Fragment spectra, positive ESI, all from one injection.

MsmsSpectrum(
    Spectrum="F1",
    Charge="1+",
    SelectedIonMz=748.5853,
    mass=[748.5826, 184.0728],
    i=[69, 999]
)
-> C41H83NO8P+; most likely C41H82NO8P as [M+H]+. No structure assigned. Likely class: Glycerophospholipids.
Peak assignments: 748.5826 precursor | 184.0728 C5H15NO4P+

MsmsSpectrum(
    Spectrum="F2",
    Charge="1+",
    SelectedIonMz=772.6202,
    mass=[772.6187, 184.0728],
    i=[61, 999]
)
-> C44H87NO7P+; most likely C44H86NO7P as [M+H]+. No structure assigned. Likely class: Glycerophospholipids.
Peak assignments: 772.6187 precursor | 184.0728 C5H15NO4P+

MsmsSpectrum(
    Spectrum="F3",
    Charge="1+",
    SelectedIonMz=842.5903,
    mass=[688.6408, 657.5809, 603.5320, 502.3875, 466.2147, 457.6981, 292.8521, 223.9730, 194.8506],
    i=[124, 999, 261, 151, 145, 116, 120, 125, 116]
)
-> PS 40:3, C46H84NO10P, [M+H]+; phosphatidylserine by its class-specific fragments.
Peak assignments: 657.5809 C43H77O4+ | 603.5320 C39H71O4+ | 502.3875 C31H52NO4+

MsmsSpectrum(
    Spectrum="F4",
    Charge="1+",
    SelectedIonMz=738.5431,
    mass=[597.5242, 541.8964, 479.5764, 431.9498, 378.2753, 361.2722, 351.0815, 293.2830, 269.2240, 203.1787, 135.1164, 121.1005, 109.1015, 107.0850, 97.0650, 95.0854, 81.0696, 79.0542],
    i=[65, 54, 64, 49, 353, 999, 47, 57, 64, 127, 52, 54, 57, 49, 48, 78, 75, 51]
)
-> C42H77NO7P+; most likely C42H76NO7P as [M+H]+. No structure assigned. Likely class: Glycerophospholipids.
Peak assignments: 597.5242 C40H69O3+ | 378.2753 C19H41NO4P+ | 361.2722 C23H37O3+ | 293.2830 C20H37O+ | 203.1787 C15H23+ | 135.1164 C10H15+ | 121.1005 C9H13+ | 109.1015 C8H13+ | 107.0850 C8H11+ | 97.0650 C6H9O+ | 95.0854 C7H11+ | 81.0696 C6H9+ | 79.0542 C6H7+

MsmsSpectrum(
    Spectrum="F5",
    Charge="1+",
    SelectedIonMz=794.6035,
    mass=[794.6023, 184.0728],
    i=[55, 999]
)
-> C46H85NO7P+; most likely C46H84NO7P as [M+H]+. No structure assigned. Likely class: Glycerophospholipids.
Peak assignments: 794.6023 precursor | 184.0728 C5H15NO4P+

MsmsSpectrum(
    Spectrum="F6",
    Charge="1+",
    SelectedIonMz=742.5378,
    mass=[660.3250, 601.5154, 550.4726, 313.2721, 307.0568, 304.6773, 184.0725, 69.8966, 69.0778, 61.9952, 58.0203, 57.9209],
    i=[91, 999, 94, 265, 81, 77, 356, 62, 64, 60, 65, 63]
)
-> Composition C41H77NO8P+; not identified further. Likely class: Glycerophospholipids.
Peak assignments: 601.5154 C39H69O4+ | 313.2721 C19H37O3+ | 307.0568 C11H16O8P+ | 184.0725 C5H15NO4P+

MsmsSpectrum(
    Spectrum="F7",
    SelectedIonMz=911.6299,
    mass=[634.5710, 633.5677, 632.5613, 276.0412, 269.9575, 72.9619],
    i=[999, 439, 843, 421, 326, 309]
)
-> Not annotated.

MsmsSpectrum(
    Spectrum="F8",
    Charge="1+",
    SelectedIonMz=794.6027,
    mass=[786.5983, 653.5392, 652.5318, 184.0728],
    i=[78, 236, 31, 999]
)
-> [M+H]+ of PC O-38:5, C46H84NO7P (rule-based lipid annotation). Sum composition; the individual chains are not resolved.
Peak assignments: 184.0728 C5H15NO4P+

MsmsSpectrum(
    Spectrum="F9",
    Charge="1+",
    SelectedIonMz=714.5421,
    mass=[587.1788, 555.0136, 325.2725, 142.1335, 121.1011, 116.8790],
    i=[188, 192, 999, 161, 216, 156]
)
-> Composition C40H77NO7P+; not identified further. Likely class: Glycerophospholipids.
Peak assignments: 325.2725 C20H37O3+ | 121.1011 C9H13+

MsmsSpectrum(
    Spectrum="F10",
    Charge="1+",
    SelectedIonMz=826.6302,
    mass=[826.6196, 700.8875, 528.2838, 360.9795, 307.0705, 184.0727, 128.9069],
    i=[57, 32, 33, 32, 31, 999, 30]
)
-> Composition C47H89NO8P+; not identified further. Likely class: Glycerophospholipids.
Peak assignments: 826.6196 precursor | 184.0727 C5H15NO4P+

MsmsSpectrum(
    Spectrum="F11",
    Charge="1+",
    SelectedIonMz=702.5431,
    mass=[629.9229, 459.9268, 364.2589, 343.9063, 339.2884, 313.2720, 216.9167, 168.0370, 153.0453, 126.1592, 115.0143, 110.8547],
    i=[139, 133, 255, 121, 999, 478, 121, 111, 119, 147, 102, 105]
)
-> C39H77NO7P+; most likely C39H76NO7P as [M+H]+. No structure assigned.
Peak assignments: 364.2589 C18H39NO4P+ | 339.2884 C21H39O3+ | 313.2720 C19H37O3+ | 115.0143 CH8O4P+

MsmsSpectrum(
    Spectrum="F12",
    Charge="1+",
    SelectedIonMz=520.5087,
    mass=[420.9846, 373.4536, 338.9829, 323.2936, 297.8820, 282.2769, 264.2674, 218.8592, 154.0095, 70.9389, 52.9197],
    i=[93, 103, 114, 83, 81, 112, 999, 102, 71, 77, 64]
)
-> [M+H-H2O]+ of Cer 18:1;O2/16:0, C34H67NO3 (rule-based lipid annotation).
Peak assignments: 323.2936 C21H39O2+ | 282.2769 C18H36NO+ | 264.2674 C18H34N+

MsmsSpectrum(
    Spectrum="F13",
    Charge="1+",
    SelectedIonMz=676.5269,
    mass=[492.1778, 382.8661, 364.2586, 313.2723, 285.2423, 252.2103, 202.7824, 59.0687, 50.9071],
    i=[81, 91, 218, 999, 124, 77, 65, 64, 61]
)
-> C37H75NO7P+; most likely C37H74NO7P as [M+H]+. No structure assigned. Likely class: Glycerophospholipids.
Peak assignments: 364.2586 C18H39NO4P+ | 313.2723 C19H37O3+ | 285.2423 C17H33O3+

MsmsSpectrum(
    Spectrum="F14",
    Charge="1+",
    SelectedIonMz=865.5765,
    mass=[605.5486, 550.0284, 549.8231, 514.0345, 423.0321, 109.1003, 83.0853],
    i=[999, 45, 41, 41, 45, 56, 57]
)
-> Lipid PI 36:1 (C45H85O13P, [M+H]+); chains and positions are not fixed.
Peak assignments: 605.5486 C39H73O4+ | 109.1003 C8H13+ | 83.0853 C6H11+

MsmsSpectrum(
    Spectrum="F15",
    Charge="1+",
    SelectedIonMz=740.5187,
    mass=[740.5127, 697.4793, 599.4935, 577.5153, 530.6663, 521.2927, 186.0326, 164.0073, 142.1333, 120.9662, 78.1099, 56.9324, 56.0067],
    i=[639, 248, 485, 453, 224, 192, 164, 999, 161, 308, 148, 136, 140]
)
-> Unknown.

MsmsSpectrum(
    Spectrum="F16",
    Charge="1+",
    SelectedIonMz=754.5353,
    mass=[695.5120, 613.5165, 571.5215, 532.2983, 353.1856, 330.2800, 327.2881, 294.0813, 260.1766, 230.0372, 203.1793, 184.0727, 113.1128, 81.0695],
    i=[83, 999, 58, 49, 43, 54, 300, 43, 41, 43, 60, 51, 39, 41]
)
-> Composition C42H77NO8P+; not identified further. Likely class: Glycerophospholipids.
Peak assignments: 613.5165 C40H69O4+ | 353.1856 C19H30O4P+ | 327.2881 C20H39O3+ | 203.1793 C15H23+ | 184.0727 C5H15NO4P+ | 81.0695 C6H9+

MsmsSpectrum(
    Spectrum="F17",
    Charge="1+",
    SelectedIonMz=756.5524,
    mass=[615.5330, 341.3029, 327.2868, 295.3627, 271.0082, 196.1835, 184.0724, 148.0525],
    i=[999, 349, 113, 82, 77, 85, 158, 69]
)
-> Composition C42H79NO8P+; not identified further. Likely class: Glycerophospholipids.
Peak assignments: 615.5330 C40H71O4+ | 341.3029 C21H41O3+ | 327.2868 C20H39O3+ | 184.0724 C5H15NO4P+

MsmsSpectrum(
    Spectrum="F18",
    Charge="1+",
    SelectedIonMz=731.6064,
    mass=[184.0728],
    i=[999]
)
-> Composition C41H84N2O6P+; not identified further. Likely class: Sphingolipids.
Peak assignments: 184.0728 C5H15NO4P+

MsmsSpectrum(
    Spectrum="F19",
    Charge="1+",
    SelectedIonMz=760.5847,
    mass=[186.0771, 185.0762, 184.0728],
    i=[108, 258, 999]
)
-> C42H83NO8P+; most likely C42H82NO8P as [M+H]+. No structure assigned. Likely class: Glycerophospholipids.
Peak assignments: 184.0728 C5H15NO4P+

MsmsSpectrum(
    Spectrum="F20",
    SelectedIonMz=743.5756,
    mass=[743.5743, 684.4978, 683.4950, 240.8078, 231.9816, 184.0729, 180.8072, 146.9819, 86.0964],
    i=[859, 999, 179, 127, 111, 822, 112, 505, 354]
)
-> Unassigned.

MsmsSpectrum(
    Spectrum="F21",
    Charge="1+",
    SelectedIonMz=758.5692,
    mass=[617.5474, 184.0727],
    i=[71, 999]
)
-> Composition C42H81NO8P+; not identified further. Likely class: Glycerophospholipids.
Peak assignments: 617.5474 C40H73O4+ | 184.0727 C5H15NO4P+

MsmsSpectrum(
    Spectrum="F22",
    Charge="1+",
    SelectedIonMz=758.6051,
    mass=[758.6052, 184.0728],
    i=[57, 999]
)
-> Composition C43H85NO7P+; not identified further. Likely class: Glycerophospholipids.
Peak assignments: 758.6052 precursor | 184.0728 C5H15NO4P+

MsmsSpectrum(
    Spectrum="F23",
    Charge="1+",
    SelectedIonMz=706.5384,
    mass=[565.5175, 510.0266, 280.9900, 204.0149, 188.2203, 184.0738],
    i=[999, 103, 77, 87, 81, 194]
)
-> Composition C38H77NO8P+; not identified further. Likely class: Glycerophospholipids.
Peak assignments: 565.5175 C36H69O4+

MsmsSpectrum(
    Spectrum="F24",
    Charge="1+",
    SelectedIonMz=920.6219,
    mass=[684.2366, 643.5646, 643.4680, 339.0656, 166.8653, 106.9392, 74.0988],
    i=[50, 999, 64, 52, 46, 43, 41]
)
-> Fragments are those of a phosphatidylinositol. Mass fits PI 39:3, C48H87O13P, as [M+NH4]+.
Peak assignments: 643.5646 C42H75O4+ | 643.4680 C36H68O7P+

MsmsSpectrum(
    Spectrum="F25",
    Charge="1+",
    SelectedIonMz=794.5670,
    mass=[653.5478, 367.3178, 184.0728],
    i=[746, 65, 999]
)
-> Composition C45H81NO8P+; not identified further. Likely class: Glycerophospholipids.
Peak assignments: 653.5478 C43H73O4+ | 367.3178 C23H43O3+ | 184.0728 C5H15NO4P+

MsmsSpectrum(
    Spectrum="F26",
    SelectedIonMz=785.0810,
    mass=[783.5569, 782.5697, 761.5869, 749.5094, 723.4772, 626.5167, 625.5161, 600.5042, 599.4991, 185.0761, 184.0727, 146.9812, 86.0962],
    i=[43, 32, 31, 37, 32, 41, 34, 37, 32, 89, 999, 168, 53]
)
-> Unknown.

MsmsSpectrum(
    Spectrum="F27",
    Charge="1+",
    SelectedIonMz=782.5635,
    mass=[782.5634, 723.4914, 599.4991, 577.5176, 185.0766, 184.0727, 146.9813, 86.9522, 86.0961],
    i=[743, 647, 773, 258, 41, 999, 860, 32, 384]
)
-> Composition C42H82NNaO8P+; not identified further. Likely class: Glycerophospholipids.
Peak assignments: 782.5634 precursor | 723.4914 C39H73NaO8P+ (loss of C3H9N) | 577.5176 C37H69O4+ | 146.9813 C2H5NaO4P+ | 86.0961 C5H12N+

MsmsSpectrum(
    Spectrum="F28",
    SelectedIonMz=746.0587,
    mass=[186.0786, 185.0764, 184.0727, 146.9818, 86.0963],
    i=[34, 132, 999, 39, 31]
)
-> No confident match or formula.

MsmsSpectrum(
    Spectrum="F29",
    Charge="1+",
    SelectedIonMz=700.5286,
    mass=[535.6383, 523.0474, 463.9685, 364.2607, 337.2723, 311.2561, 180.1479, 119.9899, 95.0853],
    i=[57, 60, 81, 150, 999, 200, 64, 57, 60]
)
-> C39H75NO7P+; most likely C39H74NO7P as [M+H]+. No structure assigned.
Peak assignments: 337.2723 C21H37O3+ | 311.2561 C19H35O3+ | 95.0853 C7H11+

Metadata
Sample origin: Homo sapiens
Acquired on: Thermo Q Exactive Orbitrap
Study design: Lipidomics of CWR22res prostate cancer cells comparing empty-vector control with THEM6 overexpression. Part of a study of how THEM6 shapes lipid remodelling, especially ether lipids, in castration-resistant prostate cancer. Each line was run in three biological replicates with three injection sets.
Run details: material: prostate cancer cells; strain: CWR22res; extract: butanol-methanol 1:1; genotype: empty vector control; condition: CWR22res_EV
Title: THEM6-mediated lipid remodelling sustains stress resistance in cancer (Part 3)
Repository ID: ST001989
